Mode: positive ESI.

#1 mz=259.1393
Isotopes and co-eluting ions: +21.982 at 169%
55.0125, 5
65.9238, 5
70.0647, 100 (C4H8N+ (loss of C6H11N3O4))
86.0596, 14 (C4H8NO+ (loss of C6H11N3O3))
157.0965, 6 (C7H13N2O2+ (loss of C3H6N2O2))
158.8594, 5
162.0868, 6 (C5H12N3O3+ (loss of C5H7NO))
171.8316, 5
174.1145, 5
185.0911, 15 (C8H13N2O3+ (loss of C2H6N2O))
Annotation: Ion C10H19N4O4+, likely [M+H]+ of C10H18N4O4; structure open. Confidence 0.94. It comes off at 10.0 min. CE 35.
Possible structures for C10H18N4O4 [M+H]+ (probability): NC(=O)CNC(=O)C(CO)NC(=O)C1CCCN1 (in silico) 0.15 | NC(=O)CNC(=O)C1CCCN1C(=O)C(N)CO (in silico) 0.04 | something else 0.81

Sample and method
Organism or sample type: Homo sapiens
MS platform: Obitrap ID-X Tribrid
Study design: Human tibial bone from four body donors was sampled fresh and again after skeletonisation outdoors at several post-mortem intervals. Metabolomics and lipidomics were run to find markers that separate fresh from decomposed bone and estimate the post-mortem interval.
Material: tibial bone
Decomposition stage: Skeletonised
Method: HILIC, positive ESI, metabolomics
Time: 834 days post-mortem
Clinical group: deceased body donor
Dataset: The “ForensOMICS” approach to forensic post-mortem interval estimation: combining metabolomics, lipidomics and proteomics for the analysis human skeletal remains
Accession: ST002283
